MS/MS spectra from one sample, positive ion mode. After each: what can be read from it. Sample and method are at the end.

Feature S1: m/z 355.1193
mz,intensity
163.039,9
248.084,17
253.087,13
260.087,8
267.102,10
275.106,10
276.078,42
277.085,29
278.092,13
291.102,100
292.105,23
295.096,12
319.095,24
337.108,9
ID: Ion C20H19O6+, likely [M+H]+ of C20H18O6; structure open. It comes off at 1.6 min.
Annotated peaks: m/z 163.039 C9H7O3+ (C11H12O3 lost); m/z 253.087 C16H13O3+ (C4H6O3 lost); m/z 267.102 C17H15O3+ (C3H4O3 lost); m/z 275.106 C19H15O2+ (CH4O4 lost); m/z 277.085 C18H13O3+ (C2H6O3 lost); m/z 295.096 C18H15O4+ (C2H4O2 lost); m/z 319.095 C20H15O4+ (2 H2O lost); m/z 337.108 C20H17O5+ (H2O lost)

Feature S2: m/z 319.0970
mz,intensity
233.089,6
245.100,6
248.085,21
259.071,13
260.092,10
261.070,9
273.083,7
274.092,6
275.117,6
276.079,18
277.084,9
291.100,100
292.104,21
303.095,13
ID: Composition C20H15O4+; not identified further. This ion alone may not settle the call. It comes off at 1.6 min.
Annotated peaks: m/z 277.084 C18H13O3+ (C2H2O lost)

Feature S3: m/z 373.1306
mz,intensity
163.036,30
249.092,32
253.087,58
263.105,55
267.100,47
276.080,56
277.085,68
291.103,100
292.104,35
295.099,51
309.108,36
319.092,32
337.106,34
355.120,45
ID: Ion C20H21O7+, likely [M+H]+ of C20H20O7; structure open. It comes off at 1.7 min.
Annotated peaks: m/z 249.092 C17H13O2+ (C3H8O5 lost); m/z 253.087 C16H13O3+ (C4H8O4 lost); m/z 263.105 C18H15O2+ (C2H6O5 lost); m/z 267.100 C17H15O3+ (C3H6O4 lost); m/z 277.085 C18H13O3+ (C2H8O4 lost); m/z 295.099 C18H15O4+ (C2H6O3 lost); m/z 337.106 C20H17O5+ (2 H2O lost); m/z 355.120 C20H19O6+ (H2O lost)

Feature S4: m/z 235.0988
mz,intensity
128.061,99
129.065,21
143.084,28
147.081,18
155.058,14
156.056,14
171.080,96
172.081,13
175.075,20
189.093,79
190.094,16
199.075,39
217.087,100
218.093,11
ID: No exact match. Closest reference: Dihydrocitrinone, Cc1c(O)c(C(=O)O)c(O)c2c1C(C)C(C)OC2=O ([M+H]+ 267.0863), shifted by -31.9898 (-O2). 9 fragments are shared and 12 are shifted. So [M+H]+ of C13H14O4. The scaffold is a hypothesis. It comes off at 1.8 min.
Annotated peaks: m/z 143.084 C11H11+ (C2H4O4 lost); m/z 147.081 C10H11O+ (C3H4O3 lost); m/z 171.080 C12H11O+ (CH2O2 + H2O lost); m/z 175.075 C11H11O2+ (C2H4O2 lost); m/z 199.075 C13H11O2+ (2 H2O lost); m/z 217.087 C13H13O3+ (H2O lost)

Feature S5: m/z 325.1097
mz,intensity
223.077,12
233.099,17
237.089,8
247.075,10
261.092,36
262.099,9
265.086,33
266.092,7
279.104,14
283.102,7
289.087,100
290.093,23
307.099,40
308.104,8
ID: Composition C19H17O5+; not identified further. It comes off at 2.1 min.
Annotated peaks: m/z 223.077 C15H11O2+ (C4H6O3 lost); m/z 233.099 C17H13O+ (C2H4O4 lost); m/z 237.089 C16H13O2+ (C3H4O3 lost); m/z 247.075 C17H11O2+ (C2H6O3 lost); m/z 261.092 C18H13O2+ (CH2O2 + H2O lost); m/z 265.086 C17H13O3+ (C2H4O2 lost); m/z 279.104 C18H15O3+ (CH2O2 lost); m/z 289.087 C19H13O3+ (2 H2O lost); m/z 307.099 C19H15O4+ (H2O lost)

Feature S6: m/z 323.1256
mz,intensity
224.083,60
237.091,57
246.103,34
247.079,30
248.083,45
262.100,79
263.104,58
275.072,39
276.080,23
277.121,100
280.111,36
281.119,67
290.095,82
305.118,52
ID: Ion C20H19O4+, likely [M+H]+ of C20H18O4; structure open. It comes off at 2.2 min.
Annotated peaks: m/z 237.091 C16H13O2+ (C4H6O2 lost); m/z 263.104 C18H15O2+ (C2H4O2 lost); m/z 275.072 C18H11O3+ (C2H8O lost); m/z 277.121 C19H17O2+ (CH2O2 lost); m/z 281.119 C18H17O3+ (C2H2O lost); m/z 305.118 C20H17O3+ (H2O lost)

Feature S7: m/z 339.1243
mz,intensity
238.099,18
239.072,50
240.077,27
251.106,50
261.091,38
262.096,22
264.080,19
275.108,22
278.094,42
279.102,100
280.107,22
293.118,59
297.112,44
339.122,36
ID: Ion C20H19O5+, likely [M+H]+ of C20H18O5; structure open. It comes off at 2.3 min.
Chance of each structure for C20H18O5 [M+H]+: COc1cccc2c1C1Oc3ccc4c(c3C2O1)C(=O)CC(C)(O)C4 (33%); COc1cccc2c1C1OC2C23OC12C=CC1=C3C(=O)CC(C)(O)C1 (8%); 12-deoxo-12-hydroxy-8-O-methyltetrangomycin, COc1cccc2c1C(=O)c1ccc3c(c1C2O)C(=O)CC(C)(O)C3 (7%); something else (52%)
Annotated peaks: m/z 239.072 C15H11O3+ (C5H8O2 lost); m/z 251.106 C17H15O2+ (C3H4O3 lost); m/z 261.091 C18H13O2+ (C2H6O3 lost); m/z 275.108 C19H15O2+ (CH2O2 + H2O lost); m/z 279.102 C18H15O3+ (C2H4O2 lost); m/z 293.118 C19H17O3+ (CH2O2 lost); m/z 297.112 C18H17O4+ (C2H2O lost); m/z 339.122 C20H19O5+ (precursor)

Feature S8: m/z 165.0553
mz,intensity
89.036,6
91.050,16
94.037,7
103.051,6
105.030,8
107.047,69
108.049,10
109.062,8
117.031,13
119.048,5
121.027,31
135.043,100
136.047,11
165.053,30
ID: Composition C9H9O3+; not identified further. It comes off at 2.3 min.
Annotated peaks: m/z 119.048 C8H7O+ (CH2O2 lost); m/z 121.027 C7H5O2+ (C2H4O lost); m/z 135.043 C8H7O2+ (CH2O lost); m/z 165.053 C9H9O3+ (precursor)

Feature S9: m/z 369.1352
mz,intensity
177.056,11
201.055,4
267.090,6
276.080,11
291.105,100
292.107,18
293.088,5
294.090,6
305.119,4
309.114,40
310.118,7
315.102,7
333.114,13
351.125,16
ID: Ion C21H21O6+, likely [M+H]+ of C21H20O6; structure open. It comes off at 2.3 min.
Annotated peaks: m/z 177.056 C10H9O3+ (C11H12O3 lost); m/z 305.119 C20H17O3+ (CH2O2 + H2O lost); m/z 309.114 C19H17O4+ (C2H4O2 lost); m/z 315.102 C21H15O3+ (3 H2O lost); m/z 333.114 C21H17O4+ (2 H2O lost); m/z 351.125 C21H19O5+ (H2O lost)

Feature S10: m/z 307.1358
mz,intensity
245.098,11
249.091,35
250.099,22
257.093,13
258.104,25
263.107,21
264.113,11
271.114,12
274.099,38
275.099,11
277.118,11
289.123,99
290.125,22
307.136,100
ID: Composition C20H19O3+; not identified further. It comes off at 2.4 min.
Annotated peaks: m/z 245.098 C18H13O+ (C2H6O2 lost); m/z 249.091 C17H13O2+ (C3H6O lost); m/z 257.093 C19H13O+ (CH6O2 lost); m/z 263.107 C18H15O2+ (C2H4O lost); m/z 271.114 C20H15O+ (2 H2O lost); m/z 289.123 C20H17O2+ (H2O lost); m/z 307.136 C20H19O3+ (precursor)

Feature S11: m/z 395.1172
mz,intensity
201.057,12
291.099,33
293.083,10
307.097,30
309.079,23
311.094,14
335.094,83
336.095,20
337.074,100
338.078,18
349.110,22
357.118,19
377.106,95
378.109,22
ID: Ion C22H19O7+, likely [M+H]+ of C22H18O7; structure open. It comes off at 2.7 min.
Chance of each structure for C22H18O7 [M+H]+: COc1cccc2c1C(=O)c1c(cc3c(c1O)C(=O)CC(O)(CC(C)=O)C3)C2=O (in silico) (12%); something else (88%)
Annotated peaks: m/z 201.057 C12H9O3+ (C10H10O4 lost); m/z 293.083 C18H13O4+ (C4H6O3 lost); m/z 307.097 C19H15O4+ (C3H4O3 lost); m/z 309.079 C18H13O5+ (C4H6O2 lost); m/z 311.094 C18H15O5+ (C4H4O2 lost); m/z 335.094 C20H15O5+ (C2H4O2 lost); m/z 337.074 C19H13O6+ (C3H6O lost); m/z 349.110 C21H17O5+ (CH2O2 lost); m/z 377.106 C22H17O6+ (H2O lost)

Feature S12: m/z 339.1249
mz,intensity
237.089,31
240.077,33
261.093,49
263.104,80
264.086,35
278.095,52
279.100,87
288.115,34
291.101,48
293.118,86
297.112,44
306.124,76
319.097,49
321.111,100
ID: Composition C20H19O5+; not identified further. It comes off at 2.7 min.
Annotated peaks: m/z 237.089 C16H13O2+ (C4H6O3 lost); m/z 261.093 C18H13O2+ (C2H6O3 lost); m/z 263.104 C18H15O2+ (C2H4O3 lost); m/z 279.100 C18H15O3+ (C2H4O2 lost); m/z 293.118 C19H17O3+ (CH2O2 lost); m/z 297.112 C18H17O4+ (C2H2O lost); m/z 321.111 C20H17O4+ (H2O lost)

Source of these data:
Organism or sample type: Streptomyces sp. QL37
Mass spectrometer: microTOF LC
Preparation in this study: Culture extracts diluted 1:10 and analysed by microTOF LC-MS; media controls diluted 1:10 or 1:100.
Study design: Extracts of Streptomyces sp. QL37 wild type, lug gene mutants and strains with lug genes expressed from an ermE promoter were grown on MM and R5 media and analysed alongside media controls and a lugdunomycin standard. The design tests the role of lug genes in lugdunomycin production.
Medium: minimal medium (MM)
Genotype: overexpression of SARP under ermE promoter
Dataset: Streptomyces species QL37 standards
